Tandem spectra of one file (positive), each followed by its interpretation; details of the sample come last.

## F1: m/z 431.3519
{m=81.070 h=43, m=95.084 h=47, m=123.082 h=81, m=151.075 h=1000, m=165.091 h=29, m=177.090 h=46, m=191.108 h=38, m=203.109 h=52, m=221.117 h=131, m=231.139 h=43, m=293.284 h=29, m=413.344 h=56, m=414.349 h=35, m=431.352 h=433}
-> Composition C28H47O3+; not identified further. Likely class: Prenol lipids. Confidence 1.00. RT = 321 s.
Peaks: 431.352: precursor; 231.139: C15H19O2+; 221.117: C13H17O3+; 177.090: C11H13O2+; 151.075: C9H11O2+; 81.070: C6H9+

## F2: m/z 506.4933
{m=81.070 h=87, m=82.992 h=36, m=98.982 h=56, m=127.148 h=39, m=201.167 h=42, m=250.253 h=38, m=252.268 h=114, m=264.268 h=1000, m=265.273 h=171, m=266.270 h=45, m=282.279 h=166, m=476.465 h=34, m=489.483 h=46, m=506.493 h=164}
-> Composition C33H64NO2+; not identified further. Likely class: Sphingolipids. Confidence 0.97. RT = 504 s.
Peaks: 506.493: precursor; 282.279: C18H36NO+; 264.268: C18H34N+; 252.268: C17H34N+; 81.070: C6H9+

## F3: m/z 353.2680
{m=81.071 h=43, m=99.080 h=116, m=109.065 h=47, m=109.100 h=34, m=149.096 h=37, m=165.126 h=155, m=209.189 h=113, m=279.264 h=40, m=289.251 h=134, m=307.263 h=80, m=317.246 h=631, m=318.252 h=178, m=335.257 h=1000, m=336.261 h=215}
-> Ion C21H37O4+, likely [M+H]+ of C21H36O4; structure open. Confidence 0.82. RT = 281 s.
Peaks: 335.257: C21H35O3+ loss of H2O; 317.246: C21H33O2+ loss of 2 H2O; 307.263: C20H35O2+ loss of CH2O2; 289.251: C20H33O+ loss of CH2O2 + H2O; 209.189: C14H25O+ loss of C7H12O3; 165.126: C11H17O+ loss of C10H20O3; 109.065: C7H9O+; 99.080: C6H11O+; 81.071: C6H9+

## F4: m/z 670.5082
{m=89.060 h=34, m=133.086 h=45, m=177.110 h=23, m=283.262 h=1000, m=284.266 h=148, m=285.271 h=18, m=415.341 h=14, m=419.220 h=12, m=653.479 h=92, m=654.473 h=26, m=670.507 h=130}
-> Ion C34H72NO11+, likely [M+NH4]+ of C34H68O11; structure open. Likely class: Fatty Acyls. Confidence 0.98. RT = 338 s.
Peaks: 670.507: precursor; 653.479: C34H69O11+ loss of NH3; 283.262: C18H35O2+; 133.086: C6H13O3+
Candidates for C34H68O11 [M+NH4]+, with the chance of each: 0.62 CCCCCCCCCCCCCCCC(=O)OCCOCCOCCOCCOCCOCCOCCOCCOCCO; 0.38 something else

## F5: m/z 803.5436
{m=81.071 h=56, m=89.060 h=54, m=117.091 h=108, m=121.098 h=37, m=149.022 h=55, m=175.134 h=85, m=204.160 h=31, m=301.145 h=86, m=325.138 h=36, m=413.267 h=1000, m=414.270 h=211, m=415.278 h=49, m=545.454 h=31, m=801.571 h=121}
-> Composition C48H76NaO8+; not identified further. Confidence 1.00. RT = 440 s.
Peaks: 301.145: C18H21O4+; 149.022: C8H5O3+; 117.091: C6H13O2+; 81.071: C6H9+

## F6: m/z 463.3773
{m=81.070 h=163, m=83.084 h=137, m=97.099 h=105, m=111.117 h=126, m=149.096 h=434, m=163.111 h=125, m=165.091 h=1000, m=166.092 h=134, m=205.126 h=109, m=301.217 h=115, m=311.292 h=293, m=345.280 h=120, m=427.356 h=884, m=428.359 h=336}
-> Ion C29H51O4+, likely [M+H]+ of C29H50O4; structure open. Likely class: Prenol lipids. Confidence 0.93. RT = 358 s.
Peaks: 427.356: C29H47O2+ loss of 2 H2O; 345.280: C23H37O2+ loss of C6H14O2; 311.292: C20H39O2+ loss of C9H12O2; 165.091: C10H13O2+; 163.111: C11H15O+; 149.096: C10H13O+; 111.117: C8H15+; 83.084: C6H11+; 81.070: C6H9+
Candidates for C29H50O4 [M+H]+, with the chance of each: 0.11 Cc1c(C)c2c(c(C)c1O)CCC(C)(CCCC(C)CCCC(C)(O)CCCC(C)(C)O)O2; 0.03 Cc1c(C)c2c(c(C)c1O)CC(OO)C(C)(CCCC(C)CCCC(C)CCCC(C)C)O2; 0.86 something else

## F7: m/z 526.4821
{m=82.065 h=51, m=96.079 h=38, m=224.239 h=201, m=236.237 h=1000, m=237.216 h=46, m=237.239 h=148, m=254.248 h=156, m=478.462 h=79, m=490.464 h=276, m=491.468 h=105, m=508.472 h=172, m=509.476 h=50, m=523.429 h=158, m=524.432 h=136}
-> Composition C32H64NO4+; not identified further. Confidence 1.00. RT = 467 s.
Peaks: 508.472: C32H62NO3+ loss of H2O; 490.464: C32H60NO2+ loss of 2 H2O; 478.462: C31H60NO2+ loss of CH4O2; 254.248: C16H32NO+; 236.237: C16H30N+; 82.065: C5H8N+

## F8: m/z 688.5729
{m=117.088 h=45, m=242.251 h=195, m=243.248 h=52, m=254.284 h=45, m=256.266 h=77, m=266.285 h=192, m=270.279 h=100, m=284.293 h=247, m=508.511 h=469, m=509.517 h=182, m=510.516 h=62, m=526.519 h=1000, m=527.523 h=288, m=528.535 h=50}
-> Ion C39H78NO8+, likely [M+H]+ of C39H77NO8; structure open. Likely class: Sphingolipids. Confidence 0.96. RT = 427 s.
Peaks: 528.535: C33H70NO3+ loss of C6H8O5; 526.519: C33H68NO3+ loss of C6H10O5; 508.511: C33H66NO2+ loss of C6H12O6; 284.293: C18H38NO+; 270.279: C17H36NO+; 266.285: C18H36N+; 254.284: C17H36N+

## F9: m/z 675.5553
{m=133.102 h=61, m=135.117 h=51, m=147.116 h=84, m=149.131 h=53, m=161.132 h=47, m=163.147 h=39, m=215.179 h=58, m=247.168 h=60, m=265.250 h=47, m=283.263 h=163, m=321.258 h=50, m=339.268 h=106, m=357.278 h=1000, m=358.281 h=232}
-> Composition C42H75O6+; not identified further. Likely class: Steroids and steroid derivatives. Confidence 0.90. RT = 458 s.
Peaks: 357.278: C24H37O2+; 339.268: C24H35O+; 321.258: C24H33+; 283.263: C18H35O2+; 247.168: C16H23O2+; 215.179: C16H23+; 161.132: C12H17+; 149.131: C11H17+; 147.116: C11H15+; 135.117: C10H15+; 133.102: C10H13+

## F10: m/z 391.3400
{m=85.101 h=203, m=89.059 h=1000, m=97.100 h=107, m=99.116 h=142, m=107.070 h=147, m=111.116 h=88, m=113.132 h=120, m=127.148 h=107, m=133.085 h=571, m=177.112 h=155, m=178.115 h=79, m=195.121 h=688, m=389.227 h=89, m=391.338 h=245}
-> Ion C22H47O5+, likely [M+H]+ of C22H46O5; structure open. Likely class: Organooxygen compounds. Confidence 0.95. RT = 339 s.
Peaks: 391.338: precursor; 195.121: C8H19O5+ loss of C14H28; 127.148: C9H19+; 113.132: C8H17+; 111.116: C8H15+; 107.070: C4H11O3+; 99.116: C7H15+; 97.100: C7H13+; 85.101: C6H13+
Candidates for C22H46O5 [M+H]+, with the chance of each: 0.48 2-[2-[2-(2-tetradecoxyethoxy)ethoxy]ethoxy]ethanol, CCCCCCCCCCCCCCOCCOCCOCCOCCO; 0.52 something else

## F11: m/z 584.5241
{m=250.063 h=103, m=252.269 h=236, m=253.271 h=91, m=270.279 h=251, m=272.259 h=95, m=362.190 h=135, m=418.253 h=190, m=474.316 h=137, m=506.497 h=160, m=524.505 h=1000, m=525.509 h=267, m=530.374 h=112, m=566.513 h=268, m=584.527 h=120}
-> Ion C35H70NO5+, likely [M+H]+ of C35H69NO5; structure open. Confidence 0.95. RT = 518 s.
Peaks: 584.527: precursor; 566.513: C35H68NO4+ loss of H2O; 524.505: C33H66NO3+ loss of C2H4O2; 272.259: C16H34NO2+; 270.279: C17H36NO+; 252.269: C17H34N+

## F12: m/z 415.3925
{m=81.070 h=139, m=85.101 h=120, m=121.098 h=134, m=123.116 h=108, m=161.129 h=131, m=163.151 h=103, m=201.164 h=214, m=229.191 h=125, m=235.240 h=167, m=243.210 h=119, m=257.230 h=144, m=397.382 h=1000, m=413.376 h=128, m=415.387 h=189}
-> Composition C29H51O+; not identified further. Likely class: Steroids and steroid derivatives. Confidence 0.99. RT = 564 s.
Peaks: 397.382: C29H49+ loss of H2O; 243.210: C18H27+ loss of C11H24O; 201.164: C15H21+; 123.116: C9H15+; 85.101: C6H13+; 81.070: C6H9+

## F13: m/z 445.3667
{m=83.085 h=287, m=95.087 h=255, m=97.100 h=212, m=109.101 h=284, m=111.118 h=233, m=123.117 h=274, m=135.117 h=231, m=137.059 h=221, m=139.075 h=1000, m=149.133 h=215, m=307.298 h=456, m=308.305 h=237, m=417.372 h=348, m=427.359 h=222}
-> Ion formula probably C29H49O3+. Confidence 0.87. RT = 488 s.
Peaks: 427.359: C29H47O2+ loss of H2O; 417.372: C28H49O2+ loss of CO; 307.298: C21H39O+ loss of C8H10O2; 149.133: C11H17+; 139.075: C8H11O2+; 137.059: C8H9O2+; 135.117: C10H15+; 123.117: C9H15+; 109.101: C8H13+; 83.085: C6H11+

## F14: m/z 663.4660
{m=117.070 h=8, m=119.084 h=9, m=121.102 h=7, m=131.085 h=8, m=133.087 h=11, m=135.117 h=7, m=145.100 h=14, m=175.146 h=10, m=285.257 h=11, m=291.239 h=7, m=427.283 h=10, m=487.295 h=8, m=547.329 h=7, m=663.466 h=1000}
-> Ion C33H68NaO11+, likely [M+Na]+ of C33H68O11; structure open. Likely class: Organooxygen compounds. This ion alone may not settle the call. Confidence 0.91. RT = 295 s.
Peaks: 663.466: precursor; 285.257: C21H33+; 145.100: C11H13+; 135.117: C10H15+; 131.085: C10H11+; 121.102: C9H13+; 119.084: C9H11+; 117.070: C9H9+

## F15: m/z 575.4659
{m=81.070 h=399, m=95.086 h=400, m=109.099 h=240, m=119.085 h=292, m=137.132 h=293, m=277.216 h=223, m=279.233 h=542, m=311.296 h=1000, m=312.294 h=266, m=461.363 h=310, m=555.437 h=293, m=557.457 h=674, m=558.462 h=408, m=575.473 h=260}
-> Ion formula probably C36H63O5+. Confidence 0.84. RT = 415 s.
Peaks: 575.473: precursor; 558.462: C36H62O4+•; 557.457: C36H61O4+ loss of H2O; 461.363: C29H49O4+ loss of C7H14O; 311.296: C20H39O2+; 279.233: C18H31O2+; 277.216: C18H29O2+; 137.132: C10H17+; 119.085: C9H11+; 95.086: C7H11+; 81.070: C6H9+

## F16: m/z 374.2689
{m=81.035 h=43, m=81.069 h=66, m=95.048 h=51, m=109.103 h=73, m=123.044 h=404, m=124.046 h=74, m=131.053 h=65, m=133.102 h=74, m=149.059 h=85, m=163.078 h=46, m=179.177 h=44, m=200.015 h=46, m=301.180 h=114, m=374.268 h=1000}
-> Composition C23H36NO3+; not identified further. Confidence 0.90. RT = 268 s.
Peaks: 374.268: precursor; 301.180: C19H25O3+ loss of C4H11N; 149.059: C9H9O2+; 133.102: C10H13+; 123.044: C7H7O2+; 81.069: C6H9+

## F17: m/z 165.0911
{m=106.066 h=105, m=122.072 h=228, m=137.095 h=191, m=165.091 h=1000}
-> Ion C10H13O2+, likely [M+H]+ of C10H12O2; structure open. Confidence 0.90. RT = 417 s.
Peaks: 165.091: precursor; 137.095: C9H13O+ loss of CO; 122.072: C8H10O+•
Candidates for C10H12O2 [M+H]+, with the chance of each: 0.28 3-methyl-6-propan-2-ylcyclohexa-3,5-diene-1,2-dione, CC1=CC=C(C(C)C)C(=O)C1=O; 0.09 4-Methoxy-2,5-dimethylbenzaldehyde, COc1cc(C)c(C=O)cc1C; 0.08 2-(4-hydroxy-2,3-dimethylphenyl)acetaldehyde, Cc1c(O)ccc(CC=O)c1C; 0.55 something else

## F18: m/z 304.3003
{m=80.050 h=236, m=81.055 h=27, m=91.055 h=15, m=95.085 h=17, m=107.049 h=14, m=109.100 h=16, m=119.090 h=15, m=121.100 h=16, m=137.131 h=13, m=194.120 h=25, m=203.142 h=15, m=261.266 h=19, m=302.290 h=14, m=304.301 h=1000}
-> Composition C21H38N+; not identified further. Likely class: Pyridines and derivatives. Confidence 0.96. RT = 373 s.
Peaks: 304.301: precursor; 137.131: C10H17+ loss of C11H21N; 95.085: C7H11+; 91.055: C7H7+; 80.050: C5H6N+

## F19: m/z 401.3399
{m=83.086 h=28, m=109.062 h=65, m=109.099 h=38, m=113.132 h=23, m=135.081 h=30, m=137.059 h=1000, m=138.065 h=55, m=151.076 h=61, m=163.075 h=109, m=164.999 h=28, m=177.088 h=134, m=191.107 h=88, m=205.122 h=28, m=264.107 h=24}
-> Composition C27H45O2+; not identified further. Likely class: Prenol lipids. Confidence 0.99. RT = 377 s.
Peaks: 191.107: C12H15O2+; 163.075: C10H11O2+; 137.059: C8H9O2+
Candidates for C27H44O2 [M+H]+, with the chance of each: 0.30 CC(=CCCC1(C)CCc2cc(O)cc(C)c2O1)CCCC(C)CCCC(C)C; 0.70 something else

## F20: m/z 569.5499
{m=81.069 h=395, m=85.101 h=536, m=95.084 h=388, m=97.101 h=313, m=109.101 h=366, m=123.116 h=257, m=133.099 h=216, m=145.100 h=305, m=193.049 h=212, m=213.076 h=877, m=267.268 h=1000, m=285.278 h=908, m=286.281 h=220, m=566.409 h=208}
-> Composition C36H73O4+; not identified further. Confidence 0.99. RT = 435 s.
Peaks: 285.278: C18H37O2+; 267.268: C18H35O+; 145.100: C11H13+; 123.116: C9H15+; 109.101: C8H13+; 97.101: C7H13+; 85.101: C6H13+; 81.069: C6H9+

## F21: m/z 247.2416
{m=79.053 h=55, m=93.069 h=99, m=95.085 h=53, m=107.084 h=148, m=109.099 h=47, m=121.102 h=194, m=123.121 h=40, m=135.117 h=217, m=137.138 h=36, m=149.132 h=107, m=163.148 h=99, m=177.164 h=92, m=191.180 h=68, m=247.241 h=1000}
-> Composition C18H31+; not identified further. Confidence 1.00. RT = 301 s.
Peaks: 247.241: precursor; 177.164: C13H21+ loss of C5H10; 163.148: C12H19+ loss of C6H12; 149.132: C11H17+ loss of C7H14; 135.117: C10H15+ loss of C8H16; 121.102: C9H13+ loss of C9H18; 95.085: C7H11+ loss of C11H20; 93.069: C7H9+ loss of C11H22

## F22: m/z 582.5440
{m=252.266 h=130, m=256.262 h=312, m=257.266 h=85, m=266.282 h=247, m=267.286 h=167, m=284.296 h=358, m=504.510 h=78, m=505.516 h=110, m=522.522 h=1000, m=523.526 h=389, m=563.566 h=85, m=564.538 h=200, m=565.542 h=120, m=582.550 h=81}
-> Ion C36H72NO4+, likely [M+H]+ of C36H71NO4; structure open. Confidence 0.94. RT = 558 s.
Peaks: 582.550: precursor; 522.522: C34H68NO2+ loss of C2H4O2; 504.510: C34H66NO+ loss of C2H6O3; 284.296: C18H38NO+; 266.282: C18H36N+; 256.262: C16H34NO+

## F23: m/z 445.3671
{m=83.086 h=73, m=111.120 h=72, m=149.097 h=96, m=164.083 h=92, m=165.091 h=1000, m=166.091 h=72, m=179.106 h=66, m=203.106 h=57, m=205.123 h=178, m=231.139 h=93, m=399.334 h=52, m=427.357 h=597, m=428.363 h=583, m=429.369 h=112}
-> Composition C29H49O3+; not identified further. Likely class: Prenol lipids. Confidence 1.00. RT = 419 s.
Peaks: 428.363: C29H48O2+•; 427.357: C29H47O2+ loss of H2O; 231.139: C15H19O2+; 205.123: C13H17O2+; 203.106: C13H15O2+; 179.106: C11H15O2+; 165.091: C10H13O2+; 83.086: C6H11+

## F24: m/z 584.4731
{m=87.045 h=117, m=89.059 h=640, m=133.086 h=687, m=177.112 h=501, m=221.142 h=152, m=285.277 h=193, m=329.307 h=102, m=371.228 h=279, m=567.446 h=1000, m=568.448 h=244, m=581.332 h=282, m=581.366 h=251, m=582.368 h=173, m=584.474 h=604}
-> Ion C30H66NO9+, likely [M+NH4]+ of C30H62O9; structure open. Likely class: Organooxygen compounds. Confidence 0.91. RT = 320 s.
Peaks: 584.474: precursor; 567.446: C30H63O9+ loss of NH3; 371.228: C16H35O9+; 285.277: C18H37O2+; 221.142: C13H19NO2+•; 177.112: C8H17O4+; 133.086: C6H13O3+; 89.059: C4H9O2+; 87.045: C4H7O2+
Candidates for C30H62O9 [M+NH4]+, with the chance of each: 0.51 CCCCCCCCCCCCCCOCCOCCOCCOCCOCCOCCOCCOCCO; 0.49 something else

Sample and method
Organism: Homo sapiens
Instrument: maXis
Study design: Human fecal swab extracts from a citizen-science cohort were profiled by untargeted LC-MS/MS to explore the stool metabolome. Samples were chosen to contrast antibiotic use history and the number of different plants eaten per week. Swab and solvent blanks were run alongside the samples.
Extract: 90% ethanol
Material: feces (swab extract)
Dataset: AMG 500 09202016
Tags: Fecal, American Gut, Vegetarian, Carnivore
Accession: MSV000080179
